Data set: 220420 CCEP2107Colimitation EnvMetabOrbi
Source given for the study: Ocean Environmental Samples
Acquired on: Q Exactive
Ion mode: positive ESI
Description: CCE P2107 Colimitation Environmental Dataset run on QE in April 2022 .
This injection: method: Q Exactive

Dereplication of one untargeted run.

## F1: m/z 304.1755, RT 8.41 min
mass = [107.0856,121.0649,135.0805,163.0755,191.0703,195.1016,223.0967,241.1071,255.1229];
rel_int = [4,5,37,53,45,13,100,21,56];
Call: Likely formula C14H22O6 ([M+NH4]+, ion C14H26NO6+).

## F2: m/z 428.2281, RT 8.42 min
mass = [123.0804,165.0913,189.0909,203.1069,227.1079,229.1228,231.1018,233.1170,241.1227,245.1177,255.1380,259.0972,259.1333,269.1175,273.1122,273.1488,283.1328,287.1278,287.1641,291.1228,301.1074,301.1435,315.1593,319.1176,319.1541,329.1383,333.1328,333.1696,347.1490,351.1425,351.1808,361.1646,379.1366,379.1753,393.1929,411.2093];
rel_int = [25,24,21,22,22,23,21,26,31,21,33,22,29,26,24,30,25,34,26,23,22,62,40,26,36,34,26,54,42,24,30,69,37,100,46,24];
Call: Likely formula C21H30O8 ([M+NH4]+, ion C21H34NO8+).

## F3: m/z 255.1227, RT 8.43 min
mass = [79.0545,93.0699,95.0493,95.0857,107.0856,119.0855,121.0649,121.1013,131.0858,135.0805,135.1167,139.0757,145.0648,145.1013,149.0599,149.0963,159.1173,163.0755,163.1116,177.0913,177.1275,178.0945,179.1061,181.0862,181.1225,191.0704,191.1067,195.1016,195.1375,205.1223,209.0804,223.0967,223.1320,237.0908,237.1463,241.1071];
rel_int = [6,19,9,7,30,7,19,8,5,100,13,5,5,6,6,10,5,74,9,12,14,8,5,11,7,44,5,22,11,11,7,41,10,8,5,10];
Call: Composition C13H19O5+; not identified further. Co-elutes with F1, which gives this ion as a fragment: possibly formed in the source.

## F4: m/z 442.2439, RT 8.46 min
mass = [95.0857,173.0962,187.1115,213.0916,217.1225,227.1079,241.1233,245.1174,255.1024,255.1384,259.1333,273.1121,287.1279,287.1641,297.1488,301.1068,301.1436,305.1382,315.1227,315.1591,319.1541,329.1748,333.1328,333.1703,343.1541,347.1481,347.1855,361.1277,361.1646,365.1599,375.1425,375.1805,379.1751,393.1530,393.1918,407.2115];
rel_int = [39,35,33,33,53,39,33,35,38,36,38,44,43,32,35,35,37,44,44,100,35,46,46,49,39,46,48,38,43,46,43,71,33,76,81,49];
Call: Likely formula C22H32O8 ([M+NH4]+, ion C22H36NO8+).

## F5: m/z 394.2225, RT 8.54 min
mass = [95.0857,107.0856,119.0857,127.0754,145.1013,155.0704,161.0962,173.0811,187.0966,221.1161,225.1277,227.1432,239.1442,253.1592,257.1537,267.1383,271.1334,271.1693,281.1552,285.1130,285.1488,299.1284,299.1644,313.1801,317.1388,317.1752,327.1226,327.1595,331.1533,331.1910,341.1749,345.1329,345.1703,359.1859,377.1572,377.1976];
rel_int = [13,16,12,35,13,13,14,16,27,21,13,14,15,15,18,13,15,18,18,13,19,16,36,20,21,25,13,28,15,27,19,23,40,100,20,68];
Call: Likely formula C21H28O6 ([M+NH4]+, ion C21H32NO6+).

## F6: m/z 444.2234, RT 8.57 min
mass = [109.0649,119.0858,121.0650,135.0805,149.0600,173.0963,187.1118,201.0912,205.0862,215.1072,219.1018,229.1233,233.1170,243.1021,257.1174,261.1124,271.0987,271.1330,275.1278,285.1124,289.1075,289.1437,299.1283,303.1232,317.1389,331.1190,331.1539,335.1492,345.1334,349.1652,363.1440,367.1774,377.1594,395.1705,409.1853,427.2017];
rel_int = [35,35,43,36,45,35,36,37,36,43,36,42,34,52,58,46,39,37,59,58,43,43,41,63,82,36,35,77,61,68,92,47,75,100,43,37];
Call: Assigned ions: 395.1705 C20H27O8+, 363.1440 C19H23O7+, 317.1389 C18H21O5+. Composition C21H34NO9+; not identified further.

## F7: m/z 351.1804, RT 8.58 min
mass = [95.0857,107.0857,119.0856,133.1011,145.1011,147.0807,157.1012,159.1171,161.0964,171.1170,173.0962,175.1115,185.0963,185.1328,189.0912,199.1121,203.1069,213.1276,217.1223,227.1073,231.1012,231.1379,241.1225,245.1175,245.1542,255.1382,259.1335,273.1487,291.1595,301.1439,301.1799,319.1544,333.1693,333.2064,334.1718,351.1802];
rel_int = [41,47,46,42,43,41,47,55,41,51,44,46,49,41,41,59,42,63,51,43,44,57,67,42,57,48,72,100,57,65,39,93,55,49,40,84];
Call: Composition C19H27O6+; not identified further.

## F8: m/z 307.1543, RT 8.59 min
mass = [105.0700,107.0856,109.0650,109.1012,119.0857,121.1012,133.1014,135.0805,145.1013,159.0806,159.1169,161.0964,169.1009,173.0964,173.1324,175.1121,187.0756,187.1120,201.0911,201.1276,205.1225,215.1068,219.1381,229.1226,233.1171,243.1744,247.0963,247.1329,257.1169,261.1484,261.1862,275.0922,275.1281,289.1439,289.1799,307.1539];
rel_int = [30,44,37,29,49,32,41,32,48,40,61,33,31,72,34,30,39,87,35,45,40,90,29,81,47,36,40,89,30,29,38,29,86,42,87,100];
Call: Composition C17H23O5+; not identified further.

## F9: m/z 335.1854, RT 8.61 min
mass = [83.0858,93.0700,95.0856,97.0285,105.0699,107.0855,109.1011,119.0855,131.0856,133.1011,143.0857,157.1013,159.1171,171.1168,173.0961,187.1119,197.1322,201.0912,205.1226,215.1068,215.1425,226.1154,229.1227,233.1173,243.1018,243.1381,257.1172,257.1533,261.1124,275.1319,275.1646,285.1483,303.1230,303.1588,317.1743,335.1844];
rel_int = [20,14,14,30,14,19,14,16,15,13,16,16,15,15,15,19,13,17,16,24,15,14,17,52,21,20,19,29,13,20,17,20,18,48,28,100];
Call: Composition C19H27O5+; not identified further.

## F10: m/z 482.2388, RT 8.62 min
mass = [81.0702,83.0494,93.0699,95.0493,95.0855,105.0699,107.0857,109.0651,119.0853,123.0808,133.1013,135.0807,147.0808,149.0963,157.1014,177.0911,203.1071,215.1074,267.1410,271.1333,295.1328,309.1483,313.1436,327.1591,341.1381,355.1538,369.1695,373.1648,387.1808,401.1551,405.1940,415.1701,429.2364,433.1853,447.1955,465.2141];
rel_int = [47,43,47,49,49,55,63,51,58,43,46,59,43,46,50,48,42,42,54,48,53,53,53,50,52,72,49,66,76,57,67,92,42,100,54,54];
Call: Fragments: 433.1853 C23H29O8+, 387.1808 C22H27O6+. Composition C24H36NO9+; not identified further.

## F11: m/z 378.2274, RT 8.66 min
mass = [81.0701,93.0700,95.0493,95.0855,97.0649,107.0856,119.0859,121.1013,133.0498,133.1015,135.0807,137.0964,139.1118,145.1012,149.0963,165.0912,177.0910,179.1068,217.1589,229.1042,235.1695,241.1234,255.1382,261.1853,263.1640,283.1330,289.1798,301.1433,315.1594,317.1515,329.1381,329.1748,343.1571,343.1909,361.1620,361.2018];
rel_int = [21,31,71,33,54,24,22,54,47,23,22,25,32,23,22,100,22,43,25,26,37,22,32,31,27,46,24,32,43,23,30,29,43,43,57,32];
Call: Likely formula C21H28O5 ([M+NH4]+, ion C21H32NO5+).

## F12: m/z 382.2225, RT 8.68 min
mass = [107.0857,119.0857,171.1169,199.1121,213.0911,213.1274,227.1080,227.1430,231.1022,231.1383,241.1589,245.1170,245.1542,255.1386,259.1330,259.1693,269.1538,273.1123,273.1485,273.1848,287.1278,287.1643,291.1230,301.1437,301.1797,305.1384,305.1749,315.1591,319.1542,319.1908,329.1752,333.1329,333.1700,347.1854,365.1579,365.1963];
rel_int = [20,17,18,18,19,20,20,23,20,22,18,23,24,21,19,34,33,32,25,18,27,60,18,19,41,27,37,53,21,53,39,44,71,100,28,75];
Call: Likely formula C20H28O6 ([M+NH4]+, ion C20H32NO6+).

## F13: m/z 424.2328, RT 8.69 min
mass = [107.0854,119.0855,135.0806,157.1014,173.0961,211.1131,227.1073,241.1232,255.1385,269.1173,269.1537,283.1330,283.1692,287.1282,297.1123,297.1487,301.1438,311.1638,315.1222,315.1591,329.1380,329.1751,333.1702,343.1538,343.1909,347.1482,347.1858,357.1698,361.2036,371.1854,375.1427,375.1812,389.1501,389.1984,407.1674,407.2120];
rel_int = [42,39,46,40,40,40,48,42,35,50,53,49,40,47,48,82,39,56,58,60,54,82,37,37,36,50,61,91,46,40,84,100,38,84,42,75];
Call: Likely formula C22H30O7 ([M+NH4]+, ion C22H34NO7+).

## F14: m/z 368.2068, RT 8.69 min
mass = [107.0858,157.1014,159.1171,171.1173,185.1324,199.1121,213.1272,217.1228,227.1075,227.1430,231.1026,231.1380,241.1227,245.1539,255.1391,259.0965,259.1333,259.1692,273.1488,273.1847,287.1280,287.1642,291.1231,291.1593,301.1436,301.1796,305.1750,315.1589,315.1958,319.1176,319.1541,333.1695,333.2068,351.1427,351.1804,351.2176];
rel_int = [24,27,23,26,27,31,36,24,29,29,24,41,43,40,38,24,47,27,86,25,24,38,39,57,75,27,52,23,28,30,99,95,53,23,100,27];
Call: Peaks explained: 351.1804 C19H27O6+, 333.1695 C19H25O5+, 319.1541 C18H23O5+, 273.1488 C17H21O3+. Likely formula C19H26O6 ([M+NH4]+, ion C19H30NO6+).

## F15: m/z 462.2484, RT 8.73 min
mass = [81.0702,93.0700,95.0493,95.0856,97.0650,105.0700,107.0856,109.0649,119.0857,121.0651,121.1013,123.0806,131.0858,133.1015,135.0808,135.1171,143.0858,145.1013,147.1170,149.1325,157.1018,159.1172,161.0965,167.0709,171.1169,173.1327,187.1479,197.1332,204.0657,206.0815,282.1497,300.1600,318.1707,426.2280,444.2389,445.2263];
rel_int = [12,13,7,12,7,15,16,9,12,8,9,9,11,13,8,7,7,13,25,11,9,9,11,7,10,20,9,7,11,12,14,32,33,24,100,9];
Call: Not annotated.

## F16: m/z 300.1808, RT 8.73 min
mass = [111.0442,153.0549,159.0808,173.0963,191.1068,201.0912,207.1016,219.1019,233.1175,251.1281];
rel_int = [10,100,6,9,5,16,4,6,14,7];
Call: Fragment formulas: 233.1175 C14H17O3+, 201.0912 C13H13O2+, 153.0549 C8H9O3+, 111.0442 C6H7O2+. Likely formula C15H22O5 ([M+NH4]+, ion C15H26NO5+).

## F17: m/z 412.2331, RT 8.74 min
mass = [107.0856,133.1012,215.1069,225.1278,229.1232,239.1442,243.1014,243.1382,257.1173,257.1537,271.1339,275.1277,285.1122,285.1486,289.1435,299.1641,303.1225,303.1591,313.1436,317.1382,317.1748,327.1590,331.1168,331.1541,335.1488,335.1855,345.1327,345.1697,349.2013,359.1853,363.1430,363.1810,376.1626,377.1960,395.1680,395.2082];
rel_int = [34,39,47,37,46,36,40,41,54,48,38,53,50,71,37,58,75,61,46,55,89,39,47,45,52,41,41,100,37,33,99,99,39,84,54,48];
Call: Fragment formulas: 377.1960 C21H29O6+, 363.1810 C20H27O6+, 345.1697 C20H25O5+, 317.1748 C19H25O4+. Likely formula C21H30O7 ([M+NH4]+, ion C21H34NO7+).

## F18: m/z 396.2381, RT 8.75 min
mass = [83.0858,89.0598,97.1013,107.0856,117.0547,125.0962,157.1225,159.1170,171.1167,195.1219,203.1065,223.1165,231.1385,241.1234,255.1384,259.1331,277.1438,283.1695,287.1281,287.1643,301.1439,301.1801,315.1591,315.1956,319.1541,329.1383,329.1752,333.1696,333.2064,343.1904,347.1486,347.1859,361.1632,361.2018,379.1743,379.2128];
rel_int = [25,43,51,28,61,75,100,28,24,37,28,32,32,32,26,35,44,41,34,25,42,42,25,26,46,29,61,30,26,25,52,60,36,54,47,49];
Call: Fragment formulas: 157.1225 C9H17O2+, 125.0962 C8H13O+. Likely formula C21H30O6 ([M+NH4]+, ion C21H34NO6+).
